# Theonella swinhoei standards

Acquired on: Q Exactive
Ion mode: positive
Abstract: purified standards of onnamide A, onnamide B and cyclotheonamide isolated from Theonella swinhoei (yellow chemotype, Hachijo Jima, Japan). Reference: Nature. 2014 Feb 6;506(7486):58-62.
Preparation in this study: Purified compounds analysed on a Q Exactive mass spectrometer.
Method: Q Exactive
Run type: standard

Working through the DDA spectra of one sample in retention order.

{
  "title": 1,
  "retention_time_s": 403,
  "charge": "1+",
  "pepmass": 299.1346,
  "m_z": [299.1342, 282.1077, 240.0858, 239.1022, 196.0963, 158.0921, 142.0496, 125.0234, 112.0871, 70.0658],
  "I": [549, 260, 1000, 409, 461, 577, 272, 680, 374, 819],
  "ann": ["C12H19N4O5+ precursor", "", "C9H12N4O4+•", "C11H15N2O4+", "C8H12N4O2+•", "C6H12N3O2+", "C6H8NO3+", "C6H5O3+", "C5H10N3+", "C4H8N+"]
}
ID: Ion C12H19N4O5+, likely [M+H]+ of C12H18N4O5; structure open. Confidence 0.99.

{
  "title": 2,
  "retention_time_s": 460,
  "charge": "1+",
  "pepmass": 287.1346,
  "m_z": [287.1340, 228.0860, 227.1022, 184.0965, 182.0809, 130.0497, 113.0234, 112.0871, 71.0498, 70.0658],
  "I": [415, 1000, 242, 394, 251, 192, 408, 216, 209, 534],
  "ann": ["C11H19N4O5+ precursor", "C8H12N4O4+•", "C10H15N2O4+", "C9H14NO3+", "C9H12NO3+", "C5H8NO3+", "C5H5O3+", "C5H10N3+", "C4H7O+", "C4H8N+"]
}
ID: Ion C11H19N4O5+, likely [M+H]+ of C11H18N4O5; structure open. Confidence 0.93.

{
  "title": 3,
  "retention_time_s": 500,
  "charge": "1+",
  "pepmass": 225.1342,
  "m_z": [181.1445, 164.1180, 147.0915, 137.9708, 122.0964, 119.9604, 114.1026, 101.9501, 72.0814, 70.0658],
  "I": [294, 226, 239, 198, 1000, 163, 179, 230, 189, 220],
  "ann": ["C9H17N4+", "C9H14N3+", "C9H11N2+", "", "C8H12N+", "", "C5H12N3+", "", "C4H10N+", "C4H8N+"]
}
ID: The ion is C10H17N4O2+. Confidence 0.98.

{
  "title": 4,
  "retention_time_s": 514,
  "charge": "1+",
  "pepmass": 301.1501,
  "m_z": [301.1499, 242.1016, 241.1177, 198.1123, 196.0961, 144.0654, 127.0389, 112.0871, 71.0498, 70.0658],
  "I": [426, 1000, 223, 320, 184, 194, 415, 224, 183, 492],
  "ann": ["C12H21N4O5+ precursor", "C9H14N4O4+•", "", "C10H16NO3+", "C8H12N4O2+•", "C6H10NO3+", "C6H7O3+", "C5H10N3+", "C4H7O+", "C4H8N+"]
}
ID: Ion C12H21N4O5+, likely [M+H]+ of C12H20N4O5; structure open. Confidence 0.96.
Candidates for C12H20N4O5 [M+H]+, with the chance of each: 0.14 CCOC(=O)C=CC(=O)NC(CCCNC(=N)N)C(=O)O (in silico); 0.86 not listed

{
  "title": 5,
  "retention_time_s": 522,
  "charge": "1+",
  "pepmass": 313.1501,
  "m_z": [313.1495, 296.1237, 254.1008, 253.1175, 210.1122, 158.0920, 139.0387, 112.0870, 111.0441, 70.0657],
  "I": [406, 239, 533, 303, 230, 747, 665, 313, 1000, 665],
  "ann": ["C13H21N4O5+ precursor", "C13H18N3O5+", "C10H14N4O4+•", "", "C11H16NO3+", "C6H12N3O2+", "C7H7O3+", "C5H10N3+", "C6H7O2+", "C4H8N+"]
}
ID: Ion C13H21N4O5+, likely [M+H]+ of C13H20N4O5; structure open. Confidence 0.94.

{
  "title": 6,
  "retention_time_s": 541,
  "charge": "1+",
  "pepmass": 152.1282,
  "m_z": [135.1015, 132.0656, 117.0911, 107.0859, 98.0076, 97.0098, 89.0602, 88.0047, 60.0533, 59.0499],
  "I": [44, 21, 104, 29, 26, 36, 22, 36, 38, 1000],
  "ann": ["C6H15O3+", "", "C6H13O2+", "", "", "", "", "", "", "C3H7O+"]
}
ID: Ion C6H18NO3+, likely [M+NH4]+ of C6H14O3; structure open. Confidence 0.96.

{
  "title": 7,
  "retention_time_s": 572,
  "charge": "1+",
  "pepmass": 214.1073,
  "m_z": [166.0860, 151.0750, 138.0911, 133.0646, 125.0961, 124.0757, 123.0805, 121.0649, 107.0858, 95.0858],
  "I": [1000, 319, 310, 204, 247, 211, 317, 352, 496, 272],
  "ann": ["C9H12NO2+", "C9H11O2+", "C8H12NO+", "C9H9O+", "C8H13O+", "C7H10NO+", "C8H11O+", "C8H9O+", "C8H11+", "C7H11+"]
}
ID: Ion C10H16NO4+, likely [M+H]+ of C10H15NO4; structure open. Confidence 0.89.
Candidates, with the chance of each: 0.08 Cantharidin, CC12C(=O)OC(=O)C1(C)C1CCC2O1 as [M+NH4]+; 0.06 CCCC1C(=O)NC2(CO)C(=O)OC12C as [M+H]+; 0.86 not listed

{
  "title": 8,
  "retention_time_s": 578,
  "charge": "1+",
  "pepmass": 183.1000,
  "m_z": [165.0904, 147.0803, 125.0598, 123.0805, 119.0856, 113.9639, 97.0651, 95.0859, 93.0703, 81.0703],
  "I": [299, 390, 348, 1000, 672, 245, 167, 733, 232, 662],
  "ann": ["", "C10H11O+", "C7H9O2+", "C8H11O+", "C9H11+", "", "C6H9O+", "C7H11+", "C7H9+", "C6H9+"]
}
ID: The ion is C10H15O3+. Confidence 1.00.

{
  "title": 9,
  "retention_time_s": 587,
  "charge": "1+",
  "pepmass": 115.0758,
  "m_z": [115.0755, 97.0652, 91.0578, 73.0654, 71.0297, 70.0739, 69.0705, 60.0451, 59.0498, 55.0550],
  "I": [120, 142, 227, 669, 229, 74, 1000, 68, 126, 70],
  "ann": ["", "C6H9O+", "", "C4H9O+", "", "", "C5H9+", "", "C3H7O+", "C4H7+"]
}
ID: Ion C6H11O2+, likely [M+H]+ of C6H10O2; structure open. Class: Lactones. Confidence 0.94.

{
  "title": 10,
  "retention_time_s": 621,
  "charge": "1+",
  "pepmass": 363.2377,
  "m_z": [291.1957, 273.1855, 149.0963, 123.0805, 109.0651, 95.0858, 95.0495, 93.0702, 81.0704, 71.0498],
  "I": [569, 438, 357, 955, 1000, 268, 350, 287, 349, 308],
  "ann": ["C18H27O3+", "C18H25O2+", "C10H13O+", "C8H11O+", "C7H9O+", "C7H11+", "C6H7O+", "C7H9+", "C6H9+", "C4H7O+"]
}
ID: Ion C18H35O7+, likely [M+H]+ of C18H34O7; structure open. Confidence 0.93.

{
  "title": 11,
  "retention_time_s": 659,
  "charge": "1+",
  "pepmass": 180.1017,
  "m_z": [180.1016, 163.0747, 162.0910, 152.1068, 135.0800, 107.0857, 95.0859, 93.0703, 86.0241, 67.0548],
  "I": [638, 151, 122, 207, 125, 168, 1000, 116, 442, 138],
  "ann": ["C10H14NO2+ precursor", "", "C10H12NO+", "C9H14NO+", "C9H11O+", "C8H11+", "C7H11+", "C7H9+", "C3H4NO2+", "C5H7+"]
}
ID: The ion is C10H14NO2+. Confidence 1.00.

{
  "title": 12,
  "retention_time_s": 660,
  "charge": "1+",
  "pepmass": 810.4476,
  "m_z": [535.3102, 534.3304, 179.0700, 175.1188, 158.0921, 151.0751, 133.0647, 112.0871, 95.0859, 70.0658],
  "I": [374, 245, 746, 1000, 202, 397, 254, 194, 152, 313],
  "ann": ["", "", "C10H11O3+", "C6H15N4O2+", "C6H12N3O2+", "C9H11O2+", "C9H9O+", "C5H10N3+", "C7H11+", "C4H8N+"]
}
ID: The ion is C39H64N5O13+. Another ion of the same compound would help confirm this. Confidence 0.93.

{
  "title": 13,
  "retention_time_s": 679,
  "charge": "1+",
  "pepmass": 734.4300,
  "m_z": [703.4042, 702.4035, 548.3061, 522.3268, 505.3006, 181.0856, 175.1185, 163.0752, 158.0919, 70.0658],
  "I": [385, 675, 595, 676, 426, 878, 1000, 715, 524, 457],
  "ann": ["", "", "C24H44N4O10+•", "", "", "C10H13O3+", "C6H15N4O2+", "C10H11O2+", "C6H12N3O2+", "C4H8N+"]
}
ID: Ion C37H60N5O10+, likely [M+H]+ of C37H59N5O10; structure open. Class: Carboxylic acids and derivatives. Confidence 0.96.
Candidates for C37H59N5O10 [M+H]+, with the chance of each: 0.49 onnamide E, C=C1CC(OC)(C(O)C(=O)NCC2CC(O)C(C)(C)C(CC(=O)CCCC=CC=CC=CC(=O)NC(CCCNC(=N)N)C(=O)O)O2)OC(C)C1C; 0.51 not listed

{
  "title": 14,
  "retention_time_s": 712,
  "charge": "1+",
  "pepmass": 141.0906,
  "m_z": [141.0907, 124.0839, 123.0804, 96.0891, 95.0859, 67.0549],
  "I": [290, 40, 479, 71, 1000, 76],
  "ann": ["C8H13O2+ precursor", "", "C8H11O+", "", "C7H11+", "C5H7+"]
}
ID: The ion is C8H13O2+. Confidence 1.00.

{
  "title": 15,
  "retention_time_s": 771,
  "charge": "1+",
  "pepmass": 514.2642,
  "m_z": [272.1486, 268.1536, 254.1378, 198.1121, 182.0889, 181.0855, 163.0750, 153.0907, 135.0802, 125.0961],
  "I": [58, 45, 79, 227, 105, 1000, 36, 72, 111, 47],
  "ann": ["", "", "", "C10H16NO3+", "", "C10H13O3+", "", "C9H13O2+", "C9H11O+", "C8H13O+"]
}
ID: The ion is C25H40NO10+. Confidence 0.98.

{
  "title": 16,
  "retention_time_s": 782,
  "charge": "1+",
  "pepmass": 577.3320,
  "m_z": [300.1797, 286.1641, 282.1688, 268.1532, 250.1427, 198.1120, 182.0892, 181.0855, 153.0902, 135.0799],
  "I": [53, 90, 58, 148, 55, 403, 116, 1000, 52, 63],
  "ann": ["", "", "", "", "", "", "", "C10H13O3+", "", "C9H11O+"]
}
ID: Ion C27H49N2O11+, likely [M+NH4]+ of C27H45NO11; structure open. Class: Pyranodioxins. Another ion of the same compound would help confirm this. Confidence 0.92.

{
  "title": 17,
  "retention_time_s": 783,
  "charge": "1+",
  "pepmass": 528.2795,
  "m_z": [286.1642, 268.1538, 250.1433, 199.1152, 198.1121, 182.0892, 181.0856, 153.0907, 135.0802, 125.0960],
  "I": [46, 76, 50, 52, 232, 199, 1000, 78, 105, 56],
  "ann": ["", "C14H22NO4+", "C14H20NO3+", "", "C10H16NO3+", "", "C10H13O3+", "C9H13O2+", "C9H11O+", "C8H13O+"]
}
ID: The ion is C26H42NO10+. Class: Pyranodioxins. Confidence 0.97.

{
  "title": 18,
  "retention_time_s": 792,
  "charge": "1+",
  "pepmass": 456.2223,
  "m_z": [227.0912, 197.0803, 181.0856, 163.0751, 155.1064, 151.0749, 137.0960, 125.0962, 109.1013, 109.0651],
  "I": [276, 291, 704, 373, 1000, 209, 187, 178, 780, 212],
  "ann": ["C11H15O5+", "", "C10H13O3+", "C10H11O2+", "C9H15O2+", "C9H11O2+", "C9H13O+", "C8H13O+", "C8H13+", "C7H9O+"]
}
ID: The ion is C22H34NO9+. Confidence 0.92.

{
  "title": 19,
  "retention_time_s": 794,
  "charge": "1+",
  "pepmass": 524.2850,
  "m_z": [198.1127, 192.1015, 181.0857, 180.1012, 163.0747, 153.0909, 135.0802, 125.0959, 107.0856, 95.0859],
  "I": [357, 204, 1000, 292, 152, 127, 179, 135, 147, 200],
  "ann": ["C10H16NO3+", "C11H14NO2+", "C10H13O3+", "", "", "C9H13O2+", "C9H11O+", "C8H13O+", "C8H11+", "C7H11+"]
}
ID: The ion is C27H42NO9+. Confidence 0.92.

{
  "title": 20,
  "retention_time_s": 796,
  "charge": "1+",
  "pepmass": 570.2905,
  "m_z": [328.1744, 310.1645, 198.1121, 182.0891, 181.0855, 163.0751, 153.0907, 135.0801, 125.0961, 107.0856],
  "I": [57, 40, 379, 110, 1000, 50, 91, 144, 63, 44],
  "ann": ["", "C16H24NO5+", "C10H16NO3+", "", "C10H13O3+", "C10H11O2+", "C9H13O2+", "C9H11O+", "C8H13O+", "C8H11+"]
}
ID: The ion is C28H44NO11+. Confidence 0.94.

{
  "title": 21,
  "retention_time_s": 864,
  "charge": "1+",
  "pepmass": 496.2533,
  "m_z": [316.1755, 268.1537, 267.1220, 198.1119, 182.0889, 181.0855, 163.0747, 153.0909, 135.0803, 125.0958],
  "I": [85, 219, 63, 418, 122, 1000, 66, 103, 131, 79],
  "ann": ["C15H26NO6+", "", "", "", "", "C10H13O3+", "", "C9H13O2+", "C9H11O+", "C8H13O+"]
}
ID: The ion is C25H38NO9+. Confidence 0.99.

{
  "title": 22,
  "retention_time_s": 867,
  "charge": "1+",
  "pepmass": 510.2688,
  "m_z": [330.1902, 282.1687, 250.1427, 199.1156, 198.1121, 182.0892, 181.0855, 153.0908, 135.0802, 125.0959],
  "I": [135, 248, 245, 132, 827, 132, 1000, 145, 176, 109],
  "ann": ["", "", "", "", "C10H16NO3+", "", "C10H13O3+", "C9H13O2+", "C9H11O+", "C8H13O+"]
}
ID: The ion is C26H40NO9+. Confidence 0.96.

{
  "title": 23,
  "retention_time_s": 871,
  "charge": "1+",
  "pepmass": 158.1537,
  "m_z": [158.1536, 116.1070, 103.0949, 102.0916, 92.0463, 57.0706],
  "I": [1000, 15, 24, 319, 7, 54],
  "ann": ["C9H20NO+ precursor", "C6H14NO+", "", "C5H12NO+", "", "C4H9+"]
}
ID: Ion C9H20NO+, likely [M+H]+ of C9H19NO; structure open. Confidence 0.98.

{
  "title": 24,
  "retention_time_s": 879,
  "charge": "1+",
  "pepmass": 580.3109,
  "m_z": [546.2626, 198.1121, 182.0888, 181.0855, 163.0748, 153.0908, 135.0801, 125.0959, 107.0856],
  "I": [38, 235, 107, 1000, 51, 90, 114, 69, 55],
  "ann": ["", "C10H16NO3+", "", "C10H13O3+", "C10H11O2+", "C9H13O2+", "C9H11O+", "C8H13O+", "C8H11+"]
}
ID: The ion is C30H46NO10+. Confidence 0.96.
Candidates, with the chance of each: 0.30 C=C1CC(OC)(C(O)C(=O)NC2OCOC3CC(C)(C)C(CC(O)C=CCC=CC=CC(=O)O)OC32)OC(C)C1C as [M+H]+; 0.09 C=C1CC(OC)(C(O)C(=O)NC2OCOC3CC4(CC4)C(CC(O)CCCC=CC=CC(=O)O)OC32)OC(C)C1C as [M+H]+ (in silico); 0.06 C=C1CC(O)(C(O)C(=O)NC2OCOC3C2OC(CC(O)CCCC=CC=CC(=O)O)C(C)(C)C3OC)OC(C)C1C as [M+H-H2O]+; 0.55 not listed

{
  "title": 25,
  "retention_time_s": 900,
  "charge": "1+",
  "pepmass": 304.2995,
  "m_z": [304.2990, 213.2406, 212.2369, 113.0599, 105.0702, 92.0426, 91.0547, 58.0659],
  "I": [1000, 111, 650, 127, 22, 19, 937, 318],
  "ann": ["C21H38N+ precursor", "", "C14H30N+", "", "", "", "C7H7+", "C3H8N+"]
}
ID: [M]+ of C21H38N: Benzododecinium, CCCCCCCCCCCC[N+](C)(C)Cc1ccccc1, or an isomer much like it. Class: Benzene and substituted derivatives. Confidence 0.95.
Candidates for C21H38N [M]+, with the chance of each: 0.95 Benzododecinium, CCCCCCCCCCCC[N+](C)(C)Cc1ccccc1; 0.05 not listed

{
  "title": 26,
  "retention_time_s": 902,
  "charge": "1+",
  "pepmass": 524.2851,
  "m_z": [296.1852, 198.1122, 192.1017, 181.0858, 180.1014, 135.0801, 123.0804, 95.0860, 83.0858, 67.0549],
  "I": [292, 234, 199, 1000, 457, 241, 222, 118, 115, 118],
  "ann": ["C16H26NO4+", "C10H16NO3+", "C11H14NO2+", "C10H13O3+", "", "C9H11O+", "C8H11O+", "C7H11+", "C6H11+", "C5H7+"]
}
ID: The ion is C27H42NO9+. Confidence 0.92.

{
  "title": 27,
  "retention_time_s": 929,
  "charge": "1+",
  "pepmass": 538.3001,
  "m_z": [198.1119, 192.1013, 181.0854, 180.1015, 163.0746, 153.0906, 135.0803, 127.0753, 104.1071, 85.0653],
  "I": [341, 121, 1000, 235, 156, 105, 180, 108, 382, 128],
  "ann": ["", "", "C10H13O3+", "C10H14NO2+", "", "C9H13O2+", "C9H11O+", "C7H11O2+", "C5H14NO+", "C5H9O+"]
}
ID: The ion is C28H44NO9+. Confidence 0.92.

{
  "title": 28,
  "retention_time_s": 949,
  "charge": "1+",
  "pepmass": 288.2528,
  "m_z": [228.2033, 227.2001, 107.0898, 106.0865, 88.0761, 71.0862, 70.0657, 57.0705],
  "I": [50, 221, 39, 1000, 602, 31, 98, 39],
  "ann": ["", "C14H27O2+", "", "C4H12NO2+", "C4H10NO+", "C5H11+", "C4H8N+", "C4H9+"]
}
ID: Putatively Lauryl diethanolamide (C16H33NO3, [M+H]+): CCCCCCCCCCCC(=O)N(CCO)CCO Branching and double-bond position are not determined by this spectrum.

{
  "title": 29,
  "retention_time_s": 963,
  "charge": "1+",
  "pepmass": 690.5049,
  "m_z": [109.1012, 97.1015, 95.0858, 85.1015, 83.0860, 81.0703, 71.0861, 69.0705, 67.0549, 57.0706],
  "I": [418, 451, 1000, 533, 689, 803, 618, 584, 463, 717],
  "ann": ["C8H13+", "C7H13+", "C7H11+", "C6H13+", "C6H11+", "C6H9+", "C5H11+", "C5H9+", "C5H7+", "C4H9+"]
}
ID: The ion is C37H73NO8P+. Confidence 1.00.

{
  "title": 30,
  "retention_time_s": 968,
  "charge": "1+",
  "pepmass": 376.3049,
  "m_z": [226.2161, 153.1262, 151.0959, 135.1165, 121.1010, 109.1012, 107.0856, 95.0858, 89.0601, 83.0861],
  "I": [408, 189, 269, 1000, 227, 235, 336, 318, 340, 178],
  "ann": ["C14H28NO+", "", "C6H15O4+", "C10H15+", "C9H13+", "C8H13+", "C8H11+", "C7H11+", "", "C6H11+"]
}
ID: The ion is C20H42NO5+. Confidence 0.97.

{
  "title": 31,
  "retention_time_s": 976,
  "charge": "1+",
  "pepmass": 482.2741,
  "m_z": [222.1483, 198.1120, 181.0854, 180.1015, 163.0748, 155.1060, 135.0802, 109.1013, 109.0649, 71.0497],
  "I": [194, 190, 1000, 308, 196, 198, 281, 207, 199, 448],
  "ann": ["", "C10H16NO3+", "C10H13O3+", "C10H14NO2+", "C10H11O2+", "", "C9H11O+", "C8H13+", "C7H9O+", "C4H7O+"]
}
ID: The ion is C25H40NO8+. Confidence 0.98.

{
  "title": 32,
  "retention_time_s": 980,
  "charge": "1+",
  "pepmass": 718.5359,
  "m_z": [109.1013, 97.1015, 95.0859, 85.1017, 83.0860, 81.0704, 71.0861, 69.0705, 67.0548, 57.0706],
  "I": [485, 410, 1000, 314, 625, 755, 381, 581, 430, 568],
  "ann": ["C8H13+", "C7H13+", "C7H11+", "C6H13+", "C6H11+", "C6H9+", "C5H11+", "C5H9+", "C5H7+", "C4H9+"]
}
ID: The ion is C39H77NO8P+. Confidence 1.00.

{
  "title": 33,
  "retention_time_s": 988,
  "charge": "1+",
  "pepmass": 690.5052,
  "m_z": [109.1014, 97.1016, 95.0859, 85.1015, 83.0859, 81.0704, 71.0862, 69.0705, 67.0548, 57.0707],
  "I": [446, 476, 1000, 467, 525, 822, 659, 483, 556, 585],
  "ann": ["C8H13+", "C7H13+", "C7H11+", "C6H13+", "C6H11+", "C6H9+", "C5H11+", "C5H9+", "C5H7+", "C4H9+"]
}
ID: The ion is C37H73NO8P+. Confidence 1.00.

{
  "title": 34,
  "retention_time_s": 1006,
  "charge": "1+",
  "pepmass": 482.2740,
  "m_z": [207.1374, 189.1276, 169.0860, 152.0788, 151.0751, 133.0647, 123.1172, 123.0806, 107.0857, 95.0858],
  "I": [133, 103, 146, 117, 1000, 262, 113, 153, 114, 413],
  "ann": ["", "C13H17O+", "C9H13O3+", "", "C9H11O2+", "C9H9O+", "C9H15+", "C8H11O+", "C8H11+", "C7H11+"]
}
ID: The ion is C25H40NO8+. Confidence 0.94.

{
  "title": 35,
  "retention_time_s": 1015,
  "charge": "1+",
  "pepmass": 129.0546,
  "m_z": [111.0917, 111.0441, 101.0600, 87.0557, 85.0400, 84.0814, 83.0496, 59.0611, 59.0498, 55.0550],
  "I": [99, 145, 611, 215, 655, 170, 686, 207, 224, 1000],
  "ann": ["", "C6H7O2+", "C5H9O2+", "", "", "", "C5H7O+", "", "C3H7O+", "C4H7+"]
}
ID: Formula only (level 4): ion C6H9O3+; adduct uncertain.

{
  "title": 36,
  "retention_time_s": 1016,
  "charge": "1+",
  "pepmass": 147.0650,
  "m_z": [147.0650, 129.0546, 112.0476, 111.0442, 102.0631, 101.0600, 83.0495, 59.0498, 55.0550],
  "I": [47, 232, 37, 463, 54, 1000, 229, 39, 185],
  "ann": ["C6H11O4+ precursor", "C6H9O3+", "", "C6H7O2+", "", "C5H9O2+", "C5H7O+", "C3H7O+", "C4H7+"]
}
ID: Neutral formula C6H10O4 ([M+H]+); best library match adipic acid, SMILES O=C(O)CCCCC(=O)O. A positional isomer or stereoisomer could give the same spectrum.

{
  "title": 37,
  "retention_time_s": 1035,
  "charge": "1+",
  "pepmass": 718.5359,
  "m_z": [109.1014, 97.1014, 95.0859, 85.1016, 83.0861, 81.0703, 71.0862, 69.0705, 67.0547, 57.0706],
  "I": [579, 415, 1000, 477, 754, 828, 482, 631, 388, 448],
  "ann": ["C8H13+", "C7H13+", "C7H11+", "C6H13+", "C6H11+", "C6H9+", "C5H11+", "C5H9+", "C5H7+", "C4H9+"]
}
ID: The ion is C39H77NO8P+. Confidence 1.00.

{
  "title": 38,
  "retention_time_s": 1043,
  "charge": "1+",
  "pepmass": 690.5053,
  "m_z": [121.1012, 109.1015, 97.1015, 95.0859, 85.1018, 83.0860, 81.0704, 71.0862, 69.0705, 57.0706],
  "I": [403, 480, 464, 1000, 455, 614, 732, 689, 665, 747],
  "ann": ["C9H13+", "C8H13+", "C7H13+", "C7H11+", "C6H13+", "C6H11+", "C6H9+", "C5H11+", "C5H9+", "C4H9+"]
}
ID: Lipid PE 32:1 (C37H72NO8P, [M+H]+); chains and positions are not fixed. Confidence 0.97.
